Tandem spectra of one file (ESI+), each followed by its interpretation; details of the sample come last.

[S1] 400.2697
strong (>30%): 297.299 283.263 [C18H35O2+ loss of C3H3NO4] 197.117 [C11H17O3+] 179.107 [C11H15O2+] 151.112 [C10H15O+]
medium (5-30%): 351.217 [C20H31O5+ loss of CH7NO] 211.133 [C12H19O3+ loss of C9H19NO3] 193.122 [C12H17O2+] 187.133 [C10H19O3+] 173.118 [C9H17O3+] 155.107 [C9H15O2+] 137.096 [C9H13O+] 133.101 125.096 [C8H13O+] 121.101 119.086 [C9H11+] 109.101 [C8H13+] 109.065 [C7H9O+] 107.086 [C8H11+] 99.044 [C5H7O2+] 95.086 [C7H11+] 93.070 [C7H9+]
Call: C21H38NO6+; most likely C21H34O6 as [M+NH4]+. No structure assigned. Elutes at 608 s.

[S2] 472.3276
strong (>30%): 251.164 [C15H23O3+] 233.154 [C15H21O2+] 191.143 [C13H19O+]
medium (5-30%): 269.175 [C15H25O4+] 215.143 [C15H19O+] 197.133 [C15H17+] 187.148 [C14H19+] 175.112 [C12H15O+] 173.133 [C13H17+] 167.107 [C10H15O2+] 151.112 [C10H15O+] 135.080 133.101 123.081 119.086 [C9H11+] 111.080 [C7H11O+] 109.065 [C7H9O+] 107.086 [C8H11+] 99.044 [C5H7O2+] 95.086 [C7H11+] 93.070 [C7H9+] 81.070 [C6H9+]
Call: C25H46NO7+; most likely C25H42O7 as [M+NH4]+. No structure assigned. Elutes at 609 s.

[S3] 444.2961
strong (>30%): 241.144 [C13H21O4+] 223.133 [C13H19O3+] 209.117 [C12H17O3+] 205.122 [C13H17O2+] 183.102 [C10H15O3+] 167.107 [C10H15O2+] 153.091 151.112 [C10H15O+] 151.076 [C9H11O2+] 149.096 133.101 125.096 [C8H13O+] 123.081 121.101 111.081 [C7H11O+] 109.065 [C7H9O+] 107.086 [C8H11+] 99.044 [C5H7O2+] 95.086 [C7H11+] 95.049 [C6H7O+] 93.070 [C7H9+] 85.065 [C5H9O+]
Call: C23H42NO7+; most likely C23H38O7 as [M+NH4]+. No structure assigned. Elutes at 610 s.

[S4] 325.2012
strong (>30%): 237.112 [C13H17O4+ loss of C5H12O] 209.117 [C12H17O3+ loss of C6H12O2]
medium (5-30%): 325.202 [C18H29O5+ (precursor)] 293.175 [C17H25O4+ loss of CH4O] 269.138 [C14H21O5+ loss of C4H8] 191.107 [C12H15O2+ loss of C6H14O3] 181.050 [C9H9O4+ loss of C9H20O] 153.055 [C8H9O3+ loss of C10H20O2]
weak (<5%): 251.128 219.102 181.122 115.039 111.044 [C6H7O2+]
Call: Ion formula probably C18H29O5+. Elutes at 610 s.

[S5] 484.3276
strong (>30%): 435.278 417.265 [C25H37O5+ loss of CH9NO2] 399.254 [C25H35O4+ loss of CH11NO3] 223.133 [C13H19O3+] 199.133 [C11H19O3+] 183.102 [C10H15O3+] 167.107 [C10H15O2+] 165.091 153.091 151.112 [C10H15O+] 149.096 133.101 125.096 [C8H13O+] 121.101 111.081 [C7H11O+] 109.065 [C7H9O+] 107.086 [C8H11+] 99.044 [C5H7O2+] 95.086 [C7H11+] 95.049 [C6H7O+] 93.070 [C7H9+] 85.065 [C5H9O+]
Call: C26H46NO7+; most likely C26H42O7 as [M+NH4]+. No structure assigned. Elutes at 612 s.

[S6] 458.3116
strong (>30%): 251.164 [C15H23O3+] 249.149 [C15H21O3+] 223.133 [C13H19O3+] 183.102 [C10H15O3+] 167.107 [C10H15O2+] 165.091 153.091 149.096 133.101 125.096 [C8H13O+] 123.081 121.101 121.065 [C8H9O+] 119.086 [C9H11+] 111.081 [C7H11O+] 109.065 [C7H9O+] 107.086 [C8H11+] 99.044 [C5H7O2+] 95.086 [C7H11+] 95.049 [C6H7O+] 93.070 [C7H9+] 85.065 [C5H9O+]
Call: Composition C24H44NO7+; not identified further. Elutes at 613 s.

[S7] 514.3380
strong (>30%): 307.191 [C18H27O4+] 293.175 [C17H25O4+] 251.165 [C15H23O3+] 209.154 [C13H21O2+] 183.102 [C10H15O3+] 167.107 [C10H15O2+] 165.091 153.091 151.112 [C10H15O+] 149.096 133.101 125.096 [C8H13O+] 123.080 121.101 111.080 [C7H11O+] 109.065 [C7H9O+] 107.086 [C8H11+] 99.044 [C5H7O2+] 95.086 [C7H11+] 95.049 [C6H7O+] 93.070 [C7H9+] 85.065 [C5H9O+]
Call: C27H48NO8+; most likely C27H44O8 as [M+NH4]+. No structure assigned. Elutes at 614 s.

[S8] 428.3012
strong (>30%): 361.238 [C22H33O4+ loss of CH9NO2] 233.154 [C15H21O2+ loss of C8H21NO4] 215.143 [C15H19O+] 207.102 [C12H15O3+] 175.112 [C12H15O+] 167.107 [C10H15O2+] 165.091 151.112 [C10H15O+] 141.091 [C8H13O2+] 133.101 125.096 [C8H13O+] 123.080 121.101 119.086 [C9H11+] 111.081 [C7H11O+] 109.065 [C7H9O+] 107.086 [C8H11+] 105.070 [C8H9+] 99.044 [C5H7O2+] 95.086 [C7H11+] 93.070 [C7H9+] 85.065 [C5H9O+]
Call: Composition C23H42NO6+; not identified further. Elutes at 614 s.

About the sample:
Source given for the study: environmental samples
Mass spectrometer: Q Exactive
Study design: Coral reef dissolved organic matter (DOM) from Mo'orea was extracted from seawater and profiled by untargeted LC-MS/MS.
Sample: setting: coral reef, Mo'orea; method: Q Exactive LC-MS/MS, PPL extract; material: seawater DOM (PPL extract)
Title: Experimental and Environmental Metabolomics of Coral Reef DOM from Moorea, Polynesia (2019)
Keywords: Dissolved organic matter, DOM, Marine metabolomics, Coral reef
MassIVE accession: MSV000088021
